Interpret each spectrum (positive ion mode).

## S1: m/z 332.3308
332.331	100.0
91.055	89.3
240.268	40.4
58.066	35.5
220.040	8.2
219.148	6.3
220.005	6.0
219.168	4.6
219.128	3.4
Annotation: Benzyl-dimethyl-tetradecylammonium, CCCCCCCCCCCCCC[N+](C)(C)Cc1ccccc1 or a close isomer (C23H42N, [M]+). Class: Benzene and substituted derivatives. RT 402 s.
Candidates for C23H42N [M]+, with the chance of each: Benzyl-dimethyl-tetradecylammonium, CCCCCCCCCCCCCC[N+](C)(C)Cc1ccccc1: 95%; not listed: 5%
Peak formulas, by exact mass: 332.331 C23H42N+ (precursor); 240.268 C16H34N+ (C7H8 lost); 91.055 C7H7+; 58.066 C3H8N+

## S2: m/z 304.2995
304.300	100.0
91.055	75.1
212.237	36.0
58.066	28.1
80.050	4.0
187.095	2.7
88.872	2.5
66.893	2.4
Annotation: Benzododecinium, CCCCCCCCCCCC[N+](C)(C)Cc1ccccc1 or a close isomer (C21H38N, [M]+). Class: Benzene and substituted derivatives. RT 404 s.
Candidates for C21H38N [M]+, with the chance of each: Benzododecinium, CCCCCCCCCCCC[N+](C)(C)Cc1ccccc1: 97%; not listed: 3%
Peak formulas, by exact mass: 304.300 C21H38N+ (precursor); 212.237 C14H30N+ (C7H8 lost); 91.055 C7H7+; 80.050 C5H6N+; 58.066 C3H8N+

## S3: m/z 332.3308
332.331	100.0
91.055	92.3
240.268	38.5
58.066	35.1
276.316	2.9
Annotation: Benzyl-dimethyl-tetradecylammonium, CCCCCCCCCCCCCC[N+](C)(C)Cc1ccccc1 or a close isomer (C23H42N, [M]+). Class: Benzene and substituted derivatives. RT 407 s.
Candidates for C23H42N [M]+, with the chance of each: Benzyl-dimethyl-tetradecylammonium, CCCCCCCCCCCCCC[N+](C)(C)Cc1ccccc1: 96%; not listed: 4%
Peak formulas, by exact mass: 332.331 C23H42N+ (precursor); 240.268 C16H34N+ (C7H8 lost); 91.055 C7H7+; 58.066 C3H8N+

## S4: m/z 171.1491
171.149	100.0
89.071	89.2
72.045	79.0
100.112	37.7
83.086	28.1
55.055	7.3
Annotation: C9H19N2O+; most likely C9H18N2O as [M+H]+. No structure assigned. RT 408 s.
Peak formulas, by exact mass: 171.149 C9H19N2O+ (precursor); 100.112 C6H14N+ (C3H5NO lost); 89.071 C3H9N2O+ (C6H10 lost); 83.086 C6H11+ (C3H8N2O lost); 72.045 C3H6NO+ (C6H13N lost); 55.055 C4H7+

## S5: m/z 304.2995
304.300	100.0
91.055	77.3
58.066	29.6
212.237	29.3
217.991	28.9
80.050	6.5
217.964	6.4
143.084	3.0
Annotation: Benzododecinium, CCCCCCCCCCCC[N+](C)(C)Cc1ccccc1 or a close isomer (C21H38N, [M]+). Class: Benzene and substituted derivatives. RT 409 s.
Candidates for C21H38N [M]+, with the chance of each: Benzododecinium, CCCCCCCCCCCC[N+](C)(C)Cc1ccccc1: 94%; not listed: 6%
Peak formulas, by exact mass: 304.300 C21H38N+ (precursor); 212.237 C14H30N+ (C7H8 lost); 91.055 C7H7+; 80.050 C5H6N+; 58.066 C3H8N+

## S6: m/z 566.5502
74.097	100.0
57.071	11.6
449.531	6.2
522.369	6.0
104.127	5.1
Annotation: Composition C36H72NO3+; not identified further. RT 409 s.
Peak formulas, by exact mass: 74.097 C4H12N+; 57.071 C4H9+

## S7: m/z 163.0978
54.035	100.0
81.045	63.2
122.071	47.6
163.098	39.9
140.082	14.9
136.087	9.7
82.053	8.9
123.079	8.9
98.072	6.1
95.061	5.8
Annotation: Composition C8H11N4+; not identified further. RT 410 s.
Peak formulas, by exact mass: 163.098 C8H11N4+ (precursor); 136.087 C7H10N3+ (HCN lost); 122.071 C6H8N3+ (C2H3N lost); 98.072 C4H8N3+ (C4H3N lost); 95.061 C5H7N2+ (C3H4N2 lost); 81.045 C4H5N2+ (C4H6N2 lost); 54.035 C3H4N+

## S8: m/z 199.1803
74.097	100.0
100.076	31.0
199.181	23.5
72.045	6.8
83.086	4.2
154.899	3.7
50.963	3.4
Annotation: C11H23N2O+; most likely C11H22N2O as [M+H]+. No structure assigned. Class: Organic carbonic acids and derivatives. RT 410 s.
Candidates for C11H22N2O [M+H]+, with the chance of each: 3-cyclohexyl-1,1-diethylurea, CCN(CC)C(=O)NC1CCCCC1: 20%; not listed: 80%
Peak formulas, by exact mass: 199.181 C11H23N2O+ (precursor); 100.076 C5H10NO+ (C6H13N lost); 83.086 C6H11+; 74.097 C4H12N+; 72.045 C3H6NO+

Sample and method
The study covers: Botrytis cinerea, Bacillus subtilis
MS platform: Q Exactive HF
Study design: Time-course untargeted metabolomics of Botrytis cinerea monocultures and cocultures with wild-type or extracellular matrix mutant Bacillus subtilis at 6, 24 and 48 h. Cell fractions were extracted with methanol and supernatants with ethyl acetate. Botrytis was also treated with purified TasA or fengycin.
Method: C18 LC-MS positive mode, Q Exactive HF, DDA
Title: Botrytis-Bacillus - Interaction
Repository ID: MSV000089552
